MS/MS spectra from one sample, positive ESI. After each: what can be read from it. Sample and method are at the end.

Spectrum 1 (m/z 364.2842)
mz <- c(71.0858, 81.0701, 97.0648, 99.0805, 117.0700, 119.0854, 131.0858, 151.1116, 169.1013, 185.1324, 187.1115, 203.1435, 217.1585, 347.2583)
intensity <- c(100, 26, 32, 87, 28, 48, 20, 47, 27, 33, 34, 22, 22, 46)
annotation <- c("C5H11+", "C6H9+", "C6H9O+", "C6H11O+", "C9H9+", "C9H11+", "C10H11+", "C10H15O+", "C13H13+ (loss of C9H25NO3)", "C14H17+ (loss of C8H21NO3)", "C13H15O+ (loss of C9H23NO2)", "C14H19O+ (loss of C8H19NO2)", "C15H21O+ (loss of C7H17NO2)", "C22H35O3+ (loss of NH3)")
ID: The ion is C22H38NO3+. Estimated probability 1.00. Retention 4.5 min.

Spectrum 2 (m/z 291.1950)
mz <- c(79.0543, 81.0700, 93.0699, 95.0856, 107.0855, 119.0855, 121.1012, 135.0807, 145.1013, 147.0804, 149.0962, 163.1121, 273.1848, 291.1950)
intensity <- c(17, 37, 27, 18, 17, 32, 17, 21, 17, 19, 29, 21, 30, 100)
annotation <- c("C6H7+", "C6H9+", "C7H9+ (loss of C11H18O3)", "C7H11+ (loss of C11H16O3)", "C8H11+ (loss of C10H16O3)", "C9H11+ (loss of C9H16O3)", "C9H13+ (loss of C9H14O3)", "C9H11O+ (loss of C9H16O2)", "C11H13+ (loss of C7H14O3)", "C10H11O+ (loss of C8H16O2)", "C10H13O+ (loss of C8H14O2)", "C11H15O+ (loss of C7H12O2)", "C18H25O2+ (loss of H2O)", "C18H27O3+ (precursor)")
ID: The ion is C18H27O3+. Estimated probability 1.00. Retention 4.6 min.

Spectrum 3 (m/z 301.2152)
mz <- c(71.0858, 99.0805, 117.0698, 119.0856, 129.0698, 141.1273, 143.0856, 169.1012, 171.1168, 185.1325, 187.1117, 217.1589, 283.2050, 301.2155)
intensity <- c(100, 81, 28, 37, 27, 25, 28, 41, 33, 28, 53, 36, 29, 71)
annotation <- c("C5H11+", "C6H11O+", "C9H9+ (loss of C11H20O2)", "C9H11+ (loss of C11H18O2)", "C10H9+ (loss of C10H20O2)", "C9H17O+ (loss of C11H12O)", "C11H11+ (loss of C9H18O2)", "C13H13+ (loss of C7H16O2)", "C13H15+ (loss of C7H14O2)", "C14H17+ (loss of C6H12O2)", "C13H15O+ (loss of C7H14O)", "C15H21O+ (loss of C5H8O)", "C20H27O+ (loss of H2O)", "C20H29O2+ (precursor)")
ID: The ion is C20H29O2+. Estimated probability 0.99. Retention 4.5 min.

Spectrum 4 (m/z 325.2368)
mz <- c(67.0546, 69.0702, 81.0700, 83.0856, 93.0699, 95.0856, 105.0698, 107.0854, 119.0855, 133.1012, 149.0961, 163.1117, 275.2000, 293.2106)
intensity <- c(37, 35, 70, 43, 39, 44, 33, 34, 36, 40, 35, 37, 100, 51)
annotation <- c("C5H7+", "C5H9+", "C6H9+", "C6H11+", "C7H9+", "C7H11+", "C8H9+", "C8H11+", "C9H11+", "C10H13+ (loss of C9H20O4)", "C10H13O+ (loss of C9H20O3)", "C11H15O+ (loss of C8H18O3)", "C18H27O2+ (loss of CH6O2)", "C18H29O3+ (loss of CH4O)")
ID: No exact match. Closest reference: FA 18:2;O3 ([M+H-H2O]+ 311.2217), shifted by +14.0157 (+CH2). That gives C19H33O4+. Probably one more CH2 (methylated form or homolog); the site is not known. The scaffold is a hypothesis. Retention 4.6 min.

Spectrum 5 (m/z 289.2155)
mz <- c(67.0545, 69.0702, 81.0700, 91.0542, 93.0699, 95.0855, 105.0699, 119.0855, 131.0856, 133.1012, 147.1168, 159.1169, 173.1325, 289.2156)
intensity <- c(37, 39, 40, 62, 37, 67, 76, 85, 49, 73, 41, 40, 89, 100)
annotation <- c("C5H7+", "C5H9+", "C6H9+", "C7H7+ (loss of C12H22O2)", "C7H9+ (loss of C12H20O2)", "C7H11+ (loss of C12H18O2)", "C8H9+ (loss of C11H20O2)", "C9H11+ (loss of C10H18O2)", "C10H11+ (loss of C9H18O2)", "C10H13+ (loss of C9H16O2)", "C11H15+ (loss of C8H14O2)", "C12H15+ (loss of C7H14O2)", "C13H17+ (loss of C6H12O2)", "C19H29O2+ (precursor)")
ID: The ion is C19H29O2+. Estimated probability 1.00. Retention 4.6 min.

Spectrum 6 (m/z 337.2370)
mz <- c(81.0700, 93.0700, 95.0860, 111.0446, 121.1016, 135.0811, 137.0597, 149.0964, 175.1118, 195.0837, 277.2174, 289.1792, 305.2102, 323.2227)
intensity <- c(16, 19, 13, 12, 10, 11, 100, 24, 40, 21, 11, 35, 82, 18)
annotation <- c("C6H9+", "C7H9+", "C7H11+", "C6H7O2+", "C9H13+", "C9H11O+", "C8H9O2+", "C10H13O+ (loss of C10H20O3)", "C12H15O+ (loss of C8H18O3)", NA, "C18H29O2+ (loss of C2H4O2)", "C18H25O3+ (loss of C2H8O)", "C19H29O3+ (loss of CH4O)", "C19H31O4+ (loss of CH2)")
ID: The ion is C20H33O4+. Estimated probability 1.00. Retention 4.6 min.

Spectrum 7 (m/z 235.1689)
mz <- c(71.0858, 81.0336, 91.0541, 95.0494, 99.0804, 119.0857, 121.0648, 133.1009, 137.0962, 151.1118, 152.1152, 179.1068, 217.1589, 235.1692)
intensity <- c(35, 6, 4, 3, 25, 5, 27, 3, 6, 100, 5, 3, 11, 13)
annotation <- c("C5H11+ (loss of C10H12O2)", "C5H5O+ (loss of C10H18O)", NA, NA, "C6H11O+ (loss of C9H12O)", "C9H11+ (loss of C6H12O2)", "C8H9O+ (loss of C7H14O)", NA, "C9H13O+ (loss of C6H10O)", "C10H15O+ (loss of C5H8O)", NA, NA, "C15H21O+ (loss of H2O)", "C15H23O2+ (precursor)")
ID: The ion is C15H23O2+. Estimated probability 1.00. Retention 4.5 min.

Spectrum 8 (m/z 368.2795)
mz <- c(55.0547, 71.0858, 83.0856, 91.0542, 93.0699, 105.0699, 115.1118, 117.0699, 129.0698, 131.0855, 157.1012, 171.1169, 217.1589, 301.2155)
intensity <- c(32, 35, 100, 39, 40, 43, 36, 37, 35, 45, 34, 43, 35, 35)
annotation <- c("C4H7+", "C5H11+", "C6H11+", "C7H7+", "C7H9+", "C8H9+", "C7H15O+", "C9H9+", "C10H9+", "C10H11+", "C12H13+", "C13H15+ (loss of C8H23NO4)", NA, "C20H29O2+ (loss of CH9NO2)")
ID: Ion C21H38NO4+, likely [M+NH4]+ of C21H34O4; structure open. Estimated probability 0.82. Retention 4.6 min.

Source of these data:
Source given for the study: environmental samples
Instrument: Q Exactive
Study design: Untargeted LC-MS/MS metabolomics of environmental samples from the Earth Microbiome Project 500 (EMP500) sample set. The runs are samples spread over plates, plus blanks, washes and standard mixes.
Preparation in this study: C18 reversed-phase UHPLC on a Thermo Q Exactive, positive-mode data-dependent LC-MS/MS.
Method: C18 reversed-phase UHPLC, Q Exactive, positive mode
Dataset: EMP 500 Metabolomics
MassIVE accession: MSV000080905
